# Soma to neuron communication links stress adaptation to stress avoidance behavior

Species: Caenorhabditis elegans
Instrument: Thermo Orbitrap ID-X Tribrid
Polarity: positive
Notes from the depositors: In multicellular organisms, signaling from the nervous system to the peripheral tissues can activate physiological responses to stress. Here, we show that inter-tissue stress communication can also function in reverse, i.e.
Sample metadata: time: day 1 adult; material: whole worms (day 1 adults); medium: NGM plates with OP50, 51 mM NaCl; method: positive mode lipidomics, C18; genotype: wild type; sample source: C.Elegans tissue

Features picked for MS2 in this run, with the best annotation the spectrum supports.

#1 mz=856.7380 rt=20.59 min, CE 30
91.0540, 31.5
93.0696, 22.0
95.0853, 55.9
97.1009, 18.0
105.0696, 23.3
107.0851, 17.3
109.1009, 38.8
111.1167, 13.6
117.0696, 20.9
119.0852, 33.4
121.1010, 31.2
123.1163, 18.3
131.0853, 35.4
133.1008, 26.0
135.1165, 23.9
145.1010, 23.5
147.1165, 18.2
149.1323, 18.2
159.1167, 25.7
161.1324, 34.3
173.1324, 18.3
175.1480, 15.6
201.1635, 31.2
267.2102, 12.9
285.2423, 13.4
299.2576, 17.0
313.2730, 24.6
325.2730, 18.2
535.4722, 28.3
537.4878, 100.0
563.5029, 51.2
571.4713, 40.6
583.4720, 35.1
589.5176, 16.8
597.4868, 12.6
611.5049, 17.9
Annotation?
Peaks explained: 537.4878 C34H65O4+, 95.0853 C7H11+. triacylglycerol; TG 51:5; C54H94O6; [M+NH4]+.

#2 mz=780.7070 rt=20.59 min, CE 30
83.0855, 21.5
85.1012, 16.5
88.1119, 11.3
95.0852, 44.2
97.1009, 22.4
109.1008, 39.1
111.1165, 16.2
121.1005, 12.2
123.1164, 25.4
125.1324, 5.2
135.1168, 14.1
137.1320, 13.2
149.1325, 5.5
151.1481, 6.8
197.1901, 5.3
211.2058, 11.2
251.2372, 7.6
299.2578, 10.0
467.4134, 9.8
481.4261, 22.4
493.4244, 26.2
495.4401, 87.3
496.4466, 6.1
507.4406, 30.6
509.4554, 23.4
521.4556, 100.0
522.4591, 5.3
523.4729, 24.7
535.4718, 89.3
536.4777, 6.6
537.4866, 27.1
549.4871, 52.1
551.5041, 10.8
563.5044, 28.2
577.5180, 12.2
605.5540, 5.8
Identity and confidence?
Assigned ions: 535.4718 C34H63O4+, 521.4556 C33H61O4+. The ion is C48H94NO6+. Class: Glycerolipids. Estimated probability 1.00.

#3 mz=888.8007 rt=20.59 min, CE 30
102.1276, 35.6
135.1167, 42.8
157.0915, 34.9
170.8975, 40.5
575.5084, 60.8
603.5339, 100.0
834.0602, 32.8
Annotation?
Main product ions: 603.5339 C39H71O4+, 135.1167 C10H15+. The ion is C56H106NO6+. Estimated probability 0.95.

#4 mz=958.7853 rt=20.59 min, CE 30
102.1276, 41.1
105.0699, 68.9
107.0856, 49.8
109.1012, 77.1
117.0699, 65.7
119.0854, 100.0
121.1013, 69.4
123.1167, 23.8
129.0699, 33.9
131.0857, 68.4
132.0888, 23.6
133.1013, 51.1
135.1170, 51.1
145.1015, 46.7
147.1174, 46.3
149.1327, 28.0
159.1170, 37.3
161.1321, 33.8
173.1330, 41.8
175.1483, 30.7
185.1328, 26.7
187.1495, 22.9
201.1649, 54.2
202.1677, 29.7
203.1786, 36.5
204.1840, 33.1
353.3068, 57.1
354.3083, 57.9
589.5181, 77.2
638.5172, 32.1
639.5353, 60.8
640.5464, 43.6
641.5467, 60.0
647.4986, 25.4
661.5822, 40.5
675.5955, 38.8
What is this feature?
The ion is C62H104NO6+. Class: Glycerolipids. Estimated probability 0.99.

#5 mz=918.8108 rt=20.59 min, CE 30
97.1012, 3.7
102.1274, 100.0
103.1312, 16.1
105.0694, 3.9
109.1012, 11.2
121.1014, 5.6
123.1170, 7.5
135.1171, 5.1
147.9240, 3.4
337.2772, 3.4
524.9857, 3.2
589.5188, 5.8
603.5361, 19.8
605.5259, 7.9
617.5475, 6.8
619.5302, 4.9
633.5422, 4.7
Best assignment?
Peaks explained: 617.5475 C40H73O4+, 589.5188 C38H69O4+, 123.1170 C9H15+, 109.1012 C8H13+. The ion is C57H108NO7+. Estimated probability 0.97.

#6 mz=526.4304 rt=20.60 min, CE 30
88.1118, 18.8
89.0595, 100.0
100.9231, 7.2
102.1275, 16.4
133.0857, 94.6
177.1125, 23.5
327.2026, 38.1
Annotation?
C27H60NO8+; most likely C27H56O8 as [M+NH4]+. No structure assigned. Class: Organooxygen compounds. Estimated probability 0.97.
Ranked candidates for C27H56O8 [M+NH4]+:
CCCCCCCCCCCCCOCCOCCOCCOCCOCCOCCOCCO (0.19)
CCCCCCCCCCCC(C)OCCOCCOCCOCCOCCOCCOCCO (in silico) (0.10)
not listed (0.71)

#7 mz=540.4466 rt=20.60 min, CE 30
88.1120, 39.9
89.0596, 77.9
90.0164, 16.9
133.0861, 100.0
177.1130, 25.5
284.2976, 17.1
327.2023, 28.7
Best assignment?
The ion is C28H62NO8+. Estimated probability 0.98.

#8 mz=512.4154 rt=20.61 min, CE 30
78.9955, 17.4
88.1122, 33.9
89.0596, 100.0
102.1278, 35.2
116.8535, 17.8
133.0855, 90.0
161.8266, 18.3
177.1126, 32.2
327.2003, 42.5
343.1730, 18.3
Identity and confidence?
Peaks explained: 327.2003 C14H31O8+, 133.0855 C6H13O3+, 89.0596 C4H9O2+. The ion is C26H58NO8+. Class: Organooxygen compounds. Estimated probability 0.99.

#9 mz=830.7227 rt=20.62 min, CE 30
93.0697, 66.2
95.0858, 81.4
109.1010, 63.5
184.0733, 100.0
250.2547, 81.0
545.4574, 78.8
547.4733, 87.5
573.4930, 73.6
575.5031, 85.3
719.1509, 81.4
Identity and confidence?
Assigned ions: 575.5031 C37H67O4+, 95.0858 C7H11+, 93.0697 C7H9+. Level 3: TG 49:4 | C52H92O6 | [M+NH4]+.

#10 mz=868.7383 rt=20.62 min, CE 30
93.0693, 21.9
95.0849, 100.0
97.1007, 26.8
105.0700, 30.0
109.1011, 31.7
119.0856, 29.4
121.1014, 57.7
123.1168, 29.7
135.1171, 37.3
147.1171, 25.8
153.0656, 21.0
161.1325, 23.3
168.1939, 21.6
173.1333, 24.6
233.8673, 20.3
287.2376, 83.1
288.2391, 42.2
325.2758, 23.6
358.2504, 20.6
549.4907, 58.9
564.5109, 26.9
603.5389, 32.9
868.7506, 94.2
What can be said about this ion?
Main product ions: 135.1171 C10H15+, 121.1014 C9H13+, 109.1011 C8H13+, 95.0849 C7H11+. The ion is C55H98NO6+. Class: Glycerolipids. Estimated probability 1.00.

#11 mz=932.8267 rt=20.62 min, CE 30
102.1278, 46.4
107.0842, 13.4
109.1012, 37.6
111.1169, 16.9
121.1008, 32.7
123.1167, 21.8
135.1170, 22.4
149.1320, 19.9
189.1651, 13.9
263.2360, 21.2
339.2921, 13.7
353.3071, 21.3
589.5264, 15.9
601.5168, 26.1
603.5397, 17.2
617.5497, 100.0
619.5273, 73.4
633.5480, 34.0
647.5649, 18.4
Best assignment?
Peaks explained: 619.5273 C39H71O5+, 617.5497 C40H73O4+. The ion is best explained as C58H110NO7+.

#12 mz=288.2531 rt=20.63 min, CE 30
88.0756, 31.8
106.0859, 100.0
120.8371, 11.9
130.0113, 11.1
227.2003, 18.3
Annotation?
Peaks explained: 227.2003 C14H27O2+, 106.0859 C4H12NO2+, 88.0756 C4H10NO+. [M+H]+ of C16H33NO3: Lauryl diethanolamide, CCCCCCCCCCCC(=O)N(CCO)CCO, or an isomer much like it. Class: Fatty Acyls. Estimated probability 0.98.
Ranked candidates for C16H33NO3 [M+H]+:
Lauryl diethanolamide, CCCCCCCCCCCC(=O)N(CCO)CCO (0.16)
not listed (0.84)

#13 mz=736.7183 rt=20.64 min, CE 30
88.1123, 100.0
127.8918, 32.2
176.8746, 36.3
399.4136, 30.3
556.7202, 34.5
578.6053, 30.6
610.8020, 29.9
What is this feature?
Unassigned.

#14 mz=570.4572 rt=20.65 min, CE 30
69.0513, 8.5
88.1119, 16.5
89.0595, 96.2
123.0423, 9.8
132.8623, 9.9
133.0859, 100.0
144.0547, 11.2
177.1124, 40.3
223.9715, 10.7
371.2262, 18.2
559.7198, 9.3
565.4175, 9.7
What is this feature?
Fragment formulas: 177.1124 C8H17O4+, 133.0859 C6H13O3+, 89.0595 C4H9O2+. C29H64NO9+; most likely C29H60O9 as [M+NH4]+. No structure assigned. Class: Organooxygen compounds. Estimated probability 0.92.
Ranked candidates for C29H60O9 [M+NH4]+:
CCCCCCCCCCCC(C)OCCOCCOCCOCCOCCOCCOCCOCCO (0.26)
CCCCCCCCCCCCCOCCOCCOCCOCCOCCOCCOCCOCCO (0.14)
CCCCCCCCCCC(CC)OCCOCCOCCOCCOCCOCCOCCOCCO (in silico) (0.04)
CCCCCCC(CCCCCC)OCCOCCOCCOCCOCCOCCOCCOCCO (in silico) (0.03)
not listed (0.53)

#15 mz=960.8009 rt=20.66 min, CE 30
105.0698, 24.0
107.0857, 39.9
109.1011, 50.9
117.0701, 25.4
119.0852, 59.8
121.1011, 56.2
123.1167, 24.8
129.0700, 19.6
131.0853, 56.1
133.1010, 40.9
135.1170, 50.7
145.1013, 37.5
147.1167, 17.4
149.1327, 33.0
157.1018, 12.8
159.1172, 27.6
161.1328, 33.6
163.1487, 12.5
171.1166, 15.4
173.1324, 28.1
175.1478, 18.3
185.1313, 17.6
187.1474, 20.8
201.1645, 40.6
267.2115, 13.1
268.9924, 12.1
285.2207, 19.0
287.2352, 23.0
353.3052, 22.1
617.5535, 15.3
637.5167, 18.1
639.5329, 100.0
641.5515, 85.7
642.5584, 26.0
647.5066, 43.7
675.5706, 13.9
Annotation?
Fragment formulas: 639.5329 C42H71O4+, 135.1170 C10H15+, 131.0853 C10H11+, 121.1011 C9H13+, 119.0852 C9H11+, 109.1011 C8H13+. The ion is C62H106NO6+. Class: Glycerolipids. Estimated probability 1.00.

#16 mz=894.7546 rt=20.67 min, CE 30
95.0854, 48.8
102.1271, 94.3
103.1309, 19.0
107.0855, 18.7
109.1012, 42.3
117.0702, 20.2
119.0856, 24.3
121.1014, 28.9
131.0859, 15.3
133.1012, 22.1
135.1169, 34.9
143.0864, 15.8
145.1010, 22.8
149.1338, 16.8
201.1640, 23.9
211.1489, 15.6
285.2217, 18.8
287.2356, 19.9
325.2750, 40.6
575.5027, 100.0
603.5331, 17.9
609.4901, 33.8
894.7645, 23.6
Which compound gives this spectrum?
Main product ions: 575.5027 C37H67O4+, 95.0854 C7H11+. The ion is C57H100NO6+. Estimated probability 1.00.

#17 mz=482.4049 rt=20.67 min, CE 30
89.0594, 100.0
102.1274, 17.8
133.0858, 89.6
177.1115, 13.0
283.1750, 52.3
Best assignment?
C25H56NO7+; most likely C25H52O7 as [M+NH4]+. No structure assigned. Class: Organooxygen compounds. Estimated probability 0.93.
Ranked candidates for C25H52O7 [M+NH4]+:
CCCCCCCCCCCCCOCCOCCOCCOCCOCCOCCO (0.28)
CCCCCCCCCCCC(C)OCCOCCOCCOCCOCCOCCO (in silico) (0.06)
not listed (0.66)

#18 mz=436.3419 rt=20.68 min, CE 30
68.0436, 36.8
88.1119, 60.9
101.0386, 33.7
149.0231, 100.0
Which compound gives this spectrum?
Peaks explained: 149.0231 C8H5O3+, 101.0386 C8H5+. The ion is C26H46NO4+. Class: Benzene and substituted derivatives. Estimated probability 0.95.
